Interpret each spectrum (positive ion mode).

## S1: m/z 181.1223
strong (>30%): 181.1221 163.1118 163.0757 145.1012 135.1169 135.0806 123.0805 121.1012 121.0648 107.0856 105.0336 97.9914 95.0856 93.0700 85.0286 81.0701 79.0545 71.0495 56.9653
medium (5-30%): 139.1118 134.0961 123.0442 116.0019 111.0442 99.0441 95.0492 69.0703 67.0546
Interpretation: The ion is C11H17O2+. Confidence 1.00. Elutes at 2.7 min.
Assigned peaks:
- 67.0546 C5H7+
- 69.0703 C5H9+
- 71.0495 C4H7O+
- 79.0545 C6H7+
- 81.0701 C6H9+
- 85.0286 C4H5O2+ loss of C7H12
- 93.0700 C7H9+ loss of C4H8O2
- 95.0492 C6H7O+ loss of C5H10O
- 95.0856 C7H11+ loss of C4H6O2
- 99.0441 C5H7O2+ loss of C6H10
- 107.0856 C8H11+ loss of C3H6O2
- 111.0442 C6H7O2+ loss of C5H10
- 121.0648 C8H9O+ loss of C3H8O
- 121.1012 C9H13+ loss of C2H4O2
- 123.0442 C7H7O2+ loss of C4H10
- 123.0805 C8H11O+ loss of C3H6O
- 135.0806 C9H11O+ loss of C2H6O
- 135.1169 C10H15+ loss of CH2O2
- 139.1118 C9H15O+ loss of C2H2O
- 145.1012 C11H13+ loss of 2 H2O
- 163.1118 C11H15O+ loss of H2O
- 181.1221 precursor

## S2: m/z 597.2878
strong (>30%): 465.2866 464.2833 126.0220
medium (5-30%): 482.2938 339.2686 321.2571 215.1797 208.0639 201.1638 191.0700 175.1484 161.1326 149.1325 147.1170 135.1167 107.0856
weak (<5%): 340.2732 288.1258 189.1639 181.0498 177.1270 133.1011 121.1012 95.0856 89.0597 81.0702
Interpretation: [M+NH4]+ of C26H45NO9S2: Taurochenodeoxycholic acid 3-sulfate, CC(CCC(=O)NCCS(=O)(=O)O)C1CCC2C3C(O)CC4CC(OS(=O)(=O)O)CCC4(C)C3CCC12C, or an isomer much like it. Confidence 0.91. Elutes at 2.7 min.
Assigned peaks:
- 81.0702 C6H9+
- 89.0597 C4H9O2+
- 107.0856 C8H11+
- 121.1012 C9H13+
- 126.0220 C2H8NO3S+
- 133.1011 C10H13+
- 135.1167 C10H15+
- 147.1170 C11H15+
- 149.1325 C11H17+
- 161.1326 C12H17+
- 175.1484 C13H19+
- 177.1270 C12H17O+
- 181.0498 C9H9O4+
- 189.1639 C14H21+
- 191.0700 C11H11O3+
- 201.1638 C15H21+
- 208.0639 C7H14NO4S+
- 215.1797 C16H23+
- 339.2686 C24H35O+
- 482.2938 C23H48NO5S2+
Chance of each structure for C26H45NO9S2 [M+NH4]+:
- 0.38 Taurochenodeoxycholic acid 3-sulfate, CC(CCC(=O)NCCS(=O)(=O)O)C1CCC2C3C(O)CC4CC(OS(=O)(=O)O)CCC4(C)C3CCC12C
- 0.12 Taurochenodeoxycholic acid 7-sulfate, CC(CCC(=O)NCCS(=O)(=O)O)C1CCC2C3C(OS(=O)(=O)O)CC4CC(O)CCC4(C)C3CCC12C
- 0.09 taurodeoxycholic acid 3-sulfate, CC(CCC(=O)NCCS(=O)(=O)O)C1CCC2C3CCC4CC(OS(=O)(=O)O)CCC4(C)C3CC(O)C12C
- 0.41 something else

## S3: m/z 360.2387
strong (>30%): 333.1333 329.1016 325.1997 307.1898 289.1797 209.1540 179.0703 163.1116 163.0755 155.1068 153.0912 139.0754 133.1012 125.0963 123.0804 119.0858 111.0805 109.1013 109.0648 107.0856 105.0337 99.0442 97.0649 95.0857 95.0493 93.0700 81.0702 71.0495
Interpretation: C18H34NO6+; most likely C18H30O6 as [M+NH4]+. No structure assigned. Confidence 0.93. Elutes at 2.7 min.
Assigned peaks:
- 71.0495 C4H7O+
- 81.0702 C6H9+
- 93.0700 C7H9+
- 95.0493 C6H7O+
- 95.0857 C7H11+
- 97.0649 C6H9O+
- 99.0442 C5H7O2+
- 105.0337 C7H5O+
- 107.0856 C8H11+
- 109.0648 C7H9O+
- 109.1013 C8H13+
- 111.0805 C7H11O+
- 119.0858 C9H11+
- 123.0804 C8H11O+
- 125.0963 C8H13O+
- 133.1012 C10H13+
- 139.0754 C8H11O2+
- 153.0912 C9H13O2+
- 155.1068 C9H15O2+
- 163.0755 C10H11O2+
- 163.1116 C11H15O+
- 179.0703 C10H11O3+
- 209.1540 C13H21O2+
- 289.1797 C18H25O3+ loss of H9NO3
- 307.1898 C18H27O4+ loss of 2 H2O + NH3
- 325.1997 C18H29O5+ loss of H2O + NH3

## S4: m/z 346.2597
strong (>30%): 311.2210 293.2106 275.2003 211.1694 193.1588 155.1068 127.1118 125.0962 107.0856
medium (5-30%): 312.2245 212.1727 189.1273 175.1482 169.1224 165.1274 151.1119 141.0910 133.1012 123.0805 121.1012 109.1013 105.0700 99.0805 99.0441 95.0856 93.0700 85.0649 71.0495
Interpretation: C18H36NO5+; most likely C18H32O5 as [M+NH4]+. No structure assigned. Confidence 0.92. Elutes at 2.8 min.
Assigned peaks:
- 71.0495 C4H7O+
- 85.0649 C5H9O+
- 93.0700 C7H9+
- 95.0856 C7H11+
- 99.0441 C5H7O2+
- 99.0805 C6H11O+
- 105.0700 C8H9+
- 107.0856 C8H11+
- 109.1013 C8H13+
- 121.1012 C9H13+
- 123.0805 C8H11O+
- 125.0962 C8H13O+
- 127.1118 C8H15O+
- 133.1012 C10H13+
- 141.0910 C8H13O2+
- 151.1119 C10H15O+
- 155.1068 C9H15O2+
- 165.1274 C11H17O+
- 169.1224 C10H17O2+
- 175.1482 C13H19+
- 189.1273 C13H17O+
- 211.1694 C13H23O2+
- 275.2003 C18H27O2+ loss of H9NO3
- 293.2106 C18H29O3+ loss of 2 H2O + NH3
- 311.2210 C18H31O4+ loss of H2O + NH3

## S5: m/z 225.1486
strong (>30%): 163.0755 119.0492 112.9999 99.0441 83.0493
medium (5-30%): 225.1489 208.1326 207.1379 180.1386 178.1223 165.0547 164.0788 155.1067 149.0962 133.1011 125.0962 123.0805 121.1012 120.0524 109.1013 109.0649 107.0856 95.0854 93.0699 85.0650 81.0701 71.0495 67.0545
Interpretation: The ion is C13H21O3+. Confidence 1.00. Elutes at 2.8 min.
Assigned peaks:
- 67.0545 C5H7+
- 71.0495 C4H7O+
- 81.0701 C6H9+
- 83.0493 C5H7O+
- 85.0650 C5H9O+
- 93.0699 C7H9+
- 95.0854 C7H11+
- 99.0441 C5H7O2+
- 107.0856 C8H11+
- 109.0649 C7H9O+
- 109.1013 C8H13+
- 119.0492 C8H7O+
- 121.1012 C9H13+
- 123.0805 C8H11O+
- 125.0962 C8H13O+
- 133.1011 C10H13+ loss of C3H8O3
- 149.0962 C10H13O+ loss of C3H8O2
- 155.1067 C9H15O2+ loss of C4H6O
- 163.0755 C10H11O2+ loss of C3H10O
- 207.1379 C13H19O2+ loss of H2O
- 225.1489 precursor

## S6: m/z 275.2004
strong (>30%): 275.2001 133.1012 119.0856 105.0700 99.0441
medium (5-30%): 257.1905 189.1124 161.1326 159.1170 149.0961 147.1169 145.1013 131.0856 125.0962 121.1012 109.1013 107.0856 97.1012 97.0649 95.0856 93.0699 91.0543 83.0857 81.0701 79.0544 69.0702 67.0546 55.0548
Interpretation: The ion is C18H27O2+. Class: Fatty Acyls. May be an in-source fragment. Confidence 1.00. Elutes at 2.8 min.
Assigned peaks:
- 55.0548 C4H7+
- 67.0546 C5H7+
- 69.0702 C5H9+
- 79.0544 C6H7+
- 81.0701 C6H9+
- 83.0857 C6H11+
- 91.0543 C7H7+
- 93.0699 C7H9+
- 95.0856 C7H11+
- 97.0649 C6H9O+
- 97.1012 C7H13+
- 99.0441 C5H7O2+
- 105.0700 C8H9+
- 107.0856 C8H11+
- 109.1013 C8H13+
- 119.0856 C9H11+
- 121.1012 C9H13+
- 125.0962 C8H13O+
- 131.0856 C10H11+
- 133.1012 C10H13+
- 145.1013 C11H13+
- 147.1169 C11H15+
- 149.0961 C10H13O+
- 159.1170 C12H15+
- 161.1326 C12H17+
- 257.1905 C18H25O+ loss of H2O
- 275.2001 precursor

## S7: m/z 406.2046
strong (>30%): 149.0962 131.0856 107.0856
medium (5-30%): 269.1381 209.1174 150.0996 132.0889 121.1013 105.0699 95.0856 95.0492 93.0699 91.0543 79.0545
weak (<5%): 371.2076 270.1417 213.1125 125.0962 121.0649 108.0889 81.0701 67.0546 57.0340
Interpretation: C18H32NO9+; most likely C18H28O9 as [M+NH4]+. No structure assigned. Confidence 0.99. Elutes at 2.9 min.
Assigned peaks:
- 67.0546 C5H7+
- 79.0545 C6H7+
- 81.0701 C6H9+
- 91.0543 C7H7+
- 93.0699 C7H9+
- 95.0492 C6H7O+
- 95.0856 C7H11+
- 105.0699 C8H9+
- 107.0856 C8H11+
- 121.1013 C9H13+
- 131.0856 C10H11+
- 149.0962 C10H13O+
- 209.1174 C12H17O3+
- 269.1381 C14H21O5+

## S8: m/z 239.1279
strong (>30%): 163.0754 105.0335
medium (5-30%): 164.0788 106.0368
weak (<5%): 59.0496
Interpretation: C13H19O4+; most likely C13H18O4 as [M+H]+. No structure assigned. Class: Benzene and substituted derivatives. Confidence 0.96. Elutes at 2.9 min.
Assigned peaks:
- 105.0335 C7H5O+
- 163.0754 C10H11O2+ loss of C3H8O2

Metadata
Source: Homo sapiens
MS platform: Q Exactive
Material: feces
Time: day 5
Method: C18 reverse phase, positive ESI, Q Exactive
Extract: ethanol-water (9:1)
